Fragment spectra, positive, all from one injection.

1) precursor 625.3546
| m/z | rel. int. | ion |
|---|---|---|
| 140.0654 | 5 |  |
| 171.1135 | 3 | C8H15N2O2+ |
| 202.1251 | 4 | C10H17FNO2+ |
| 259.0125 | 2 |  |
| 284.1537 | 3 |  |
| 359.2387 | 2 |  |
| 364.1267 | 3 |  |
| 369.0067 | 1 |  |
| 583.3042 | 1 | C37H41F2N2O2+ loss of C3H6 |
| 597.3386 | 2 |  |
| 597.3614 | 2 | C39H47F2N2O+ loss of CO |
| 607.3423 | 2 | C40H45F2N2O+ loss of H2O |
| 608.3612 | 1 |  |
| 625.3544 | 100 | C40H47F2N2O2+ (precursor) |
Call: C40H47F2N2O2+ fits the precursor and fragments; [M+H]+ of C40H46F2N2O2. Structure not assigned. RT 180 s.

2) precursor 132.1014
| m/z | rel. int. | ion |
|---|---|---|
| 53.0284 | 5 |  |
| 53.0357 | 3 |  |
| 53.9382 | 3 |  |
| 55.9368 | 5 |  |
| 58.0659 | 100 | C3H8N+ loss of C3H6O2 |
| 59.0727 | 11 |  |
| 60.0649 | 13 |  |
| 60.0807 | 8 | C3H10N+ loss of C3H4O2 |
| 62.9265 | 3 |  |
| 67.0529 | 6 | C5H7+ loss of CH7NO2 |
| 77.0406 | 4 |  |
| 78.0462 | 4 |  |
| 91.0514 | 6 |  |
| 92.9017 | 5 |  |
Call: Ion formula C6H14NO2+; adduct and structure open. Confidence 1.00. RT 49 s.
Possible structures (probability): Alanine betaine, CC(C(=O)[O-])[N+](C)(C)C as [M+H]+: 0.28; (2-methoxy-2-oxoethyl)-trimethylazanium, COC(=O)C[N+](C)(C)C as [M]+: 0.06; Beta-alanine betaine, C[N+](C)(C)CCC(=O)[O-] as [M+H]+: 0.05; (3-hydroxy-2-oxopropyl)-trimethylazanium, C[N+](C)(C)CC(=O)CO as [M]+: 0.03; something else: 0.58

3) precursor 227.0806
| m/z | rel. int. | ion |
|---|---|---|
| 67.0516 | 19 |  |
| 131.0454 | 20 |  |
| 154.0626 | 24 |  |
| 155.0603 | 24 | C10H7N2+ loss of C3H4O2 |
| 156.0658 | 20 |  |
| 157.0770 | 100 | C10H9N2+ loss of C3H2O2 |
| 158.0797 | 32 |  |
| 167.0606 | 20 | C11H7N2+ loss of C2H4O2 |
| 181.0743 | 19 | C12H9N2+ loss of CH2O2 |
| 183.0541 | 25 | C11H7N2O+ loss of C2H4O |
| 184.0604 | 36 |  |
| 185.0702 | 87 | C11H9N2O+ loss of C2H2O |
| 208.0648 | 23 |  |
| 209.0693 | 21 | C13H9N2O+ loss of H2O |
Call: Likely formula C13H10N2O2 ([M+H]+, ion C13H11N2O2+). Confidence 0.81. RT 119 s.

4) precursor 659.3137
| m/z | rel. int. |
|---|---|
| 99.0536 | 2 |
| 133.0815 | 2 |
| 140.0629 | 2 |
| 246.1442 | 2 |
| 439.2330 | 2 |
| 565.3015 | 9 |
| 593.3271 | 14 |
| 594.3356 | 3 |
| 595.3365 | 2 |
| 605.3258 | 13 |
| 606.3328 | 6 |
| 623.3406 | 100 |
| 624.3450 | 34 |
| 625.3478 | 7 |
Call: No annotation. RT 185 s.

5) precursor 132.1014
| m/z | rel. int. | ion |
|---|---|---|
| 51.0228 | 12 | C4H3+ loss of C2H11NO2 |
| 53.0375 | 4 | C4H5+ loss of C2H9NO2 |
| 53.9378 | 3 |  |
| 56.0534 | 3 |  |
| 58.0650 | 100 | C3H8N+ loss of C3H6O2 |
| 59.0726 | 10 |  |
| 60.0775 | 3 |  |
| 65.0389 | 2 |  |
| 77.0396 | 15 |  |
| 79.9392 | 3 |  |
Call: Ion formula C6H14NO2+; adduct and structure open. Confidence 1.00. RT 69 s.
Possible structures (probability): Alanine betaine, CC(C(=O)[O-])[N+](C)(C)C as [M+H]+: 0.28; (2-methoxy-2-oxoethyl)-trimethylazanium, COC(=O)C[N+](C)(C)C as [M]+: 0.06; Beta-alanine betaine, C[N+](C)(C)CCC(=O)[O-] as [M+H]+: 0.05; (3-hydroxy-2-oxopropyl)-trimethylazanium, C[N+](C)(C)CC(=O)CO as [M]+: 0.03; something else: 0.58

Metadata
The study covers: Scopulariopsis sp, Beauveria sp.
MS platform: 6545 Quadrupole Time-of-Flight
Preparation in this study: Fungal cultures on agar, extracted with ethyl acetate, analysed by LC-MS/MS on a 6545 Q-TOF (positive mode) for GNPS networking.
Material: fungal culture extract
Extract: ethyl acetate
Strain: CMB-F333
Study: FISH LIBRARY Lipodepsipeptides
Repository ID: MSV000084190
